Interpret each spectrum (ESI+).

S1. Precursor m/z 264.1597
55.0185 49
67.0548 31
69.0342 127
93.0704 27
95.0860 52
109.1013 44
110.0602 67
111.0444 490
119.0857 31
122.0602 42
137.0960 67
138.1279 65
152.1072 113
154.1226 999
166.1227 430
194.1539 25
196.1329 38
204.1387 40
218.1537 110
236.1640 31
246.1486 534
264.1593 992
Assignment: The ion is C15H22NO3+. Elutes at 186 s.

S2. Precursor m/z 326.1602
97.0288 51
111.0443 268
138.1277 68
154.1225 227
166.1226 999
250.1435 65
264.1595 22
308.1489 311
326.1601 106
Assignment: Level 4: C16H24NO6+. Elutes at 185 s.

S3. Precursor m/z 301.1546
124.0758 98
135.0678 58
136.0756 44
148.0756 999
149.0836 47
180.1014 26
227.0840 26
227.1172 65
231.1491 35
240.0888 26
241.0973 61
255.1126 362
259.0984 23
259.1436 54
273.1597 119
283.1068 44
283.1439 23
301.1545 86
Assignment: The ion is C17H21N2O3+. Elutes at 189 s.

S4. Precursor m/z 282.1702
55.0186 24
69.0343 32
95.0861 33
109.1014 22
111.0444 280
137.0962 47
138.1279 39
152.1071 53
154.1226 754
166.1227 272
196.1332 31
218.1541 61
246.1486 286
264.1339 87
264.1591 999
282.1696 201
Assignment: C15H24NO4+; most likely C15H23NO4 as [M+H]+. No structure assigned. Elutes at 185 s.

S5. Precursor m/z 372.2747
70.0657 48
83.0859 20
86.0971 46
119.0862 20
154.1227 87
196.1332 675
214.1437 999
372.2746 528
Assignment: Ion formula probably C20H38NO5+. Elutes at 184 s.

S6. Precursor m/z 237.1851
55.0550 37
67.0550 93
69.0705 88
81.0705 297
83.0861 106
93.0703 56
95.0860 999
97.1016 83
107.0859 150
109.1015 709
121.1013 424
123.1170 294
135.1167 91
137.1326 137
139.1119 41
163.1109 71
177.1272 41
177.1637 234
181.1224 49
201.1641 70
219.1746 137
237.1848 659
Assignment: The ion is C15H25O2+. Elutes at 188 s.

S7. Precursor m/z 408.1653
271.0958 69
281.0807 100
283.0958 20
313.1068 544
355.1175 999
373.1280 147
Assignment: C20H26NO8+; most likely C20H22O8 as [M+NH4]+. No structure assigned. Elutes at 193 s.
Ranked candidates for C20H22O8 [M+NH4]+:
  COc1cc(CCC(=O)O)cc(-c2cc(CCC(=O)O)cc(OC)c2O)c1O, p=19%
  other, p=81%

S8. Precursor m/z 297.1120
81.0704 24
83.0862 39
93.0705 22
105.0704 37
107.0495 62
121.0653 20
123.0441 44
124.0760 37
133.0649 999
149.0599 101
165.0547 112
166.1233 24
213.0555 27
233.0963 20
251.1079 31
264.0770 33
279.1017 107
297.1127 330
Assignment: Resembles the [M+H-H2O]+ spectrum of Enterolactone (O=C1OCC(Cc2cccc(O)c2)C1Cc1cccc(O)c1, m/z 281.1172); the precursor differs by +O. That gives C18H17O4+. Most simply an extra oxygen (hydroxylated or oxidized form), position undetermined. The scaffold is a hypothesis. Elutes at 194 s.

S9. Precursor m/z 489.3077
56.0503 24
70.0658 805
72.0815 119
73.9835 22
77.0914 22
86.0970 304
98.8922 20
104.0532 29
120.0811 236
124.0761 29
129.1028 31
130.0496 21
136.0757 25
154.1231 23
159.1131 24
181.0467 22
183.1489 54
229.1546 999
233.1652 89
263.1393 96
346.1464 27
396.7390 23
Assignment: The ion is C26H41N4O5+. Likely class: Polypeptides. Elutes at 191 s.

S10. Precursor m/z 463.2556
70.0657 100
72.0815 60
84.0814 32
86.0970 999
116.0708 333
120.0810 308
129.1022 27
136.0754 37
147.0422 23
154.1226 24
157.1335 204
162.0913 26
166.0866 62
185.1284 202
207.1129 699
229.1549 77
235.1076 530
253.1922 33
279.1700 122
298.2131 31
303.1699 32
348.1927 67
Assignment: C23H35N4O6+; most likely C23H34N4O6 as [M+H]+. No structure assigned. Likely class: Polypeptides. Elutes at 188 s.
Ranked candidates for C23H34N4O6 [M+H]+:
  CCC(C)C(NC(=O)C(Cc1ccccc1)NC(=O)C(N)CO)C(=O)N1CCCC1C(=O)O (in silico), p=7%
  CC(C)CC(NC(=O)C(Cc1ccccc1)NC(=O)C(N)CO)C(=O)N1CCCC1C(=O)O (in silico), p=7%
  other, p=86%

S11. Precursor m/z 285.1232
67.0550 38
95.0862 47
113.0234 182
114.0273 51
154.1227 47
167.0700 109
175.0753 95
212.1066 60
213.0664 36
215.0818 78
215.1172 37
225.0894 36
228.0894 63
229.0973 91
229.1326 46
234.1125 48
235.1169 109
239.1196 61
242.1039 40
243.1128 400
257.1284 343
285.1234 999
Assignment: The ion is C16H17N2O3+. Elutes at 194 s.

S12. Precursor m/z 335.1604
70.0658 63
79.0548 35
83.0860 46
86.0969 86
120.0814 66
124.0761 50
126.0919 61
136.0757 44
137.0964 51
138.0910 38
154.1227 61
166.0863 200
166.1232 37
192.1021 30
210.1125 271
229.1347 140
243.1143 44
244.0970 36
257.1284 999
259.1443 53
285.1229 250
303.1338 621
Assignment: C17H23N2O5+; most likely C17H22N2O5 as [M+H]+. No structure assigned. Elutes at 193 s.

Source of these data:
Source: Homo sapiens
Acquired on: Q Exactive
Sample: clinical group: rheumatoid arthritis; material: feces; treatment: anti-inflammatory diet; extract: methanol-water (1:1); method: C18 reverse phase, ESI positive, Q Exactive; time: visit T3
Study: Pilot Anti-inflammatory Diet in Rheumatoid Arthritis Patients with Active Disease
Keywords: rheumatoid arthritis, diet
MassIVE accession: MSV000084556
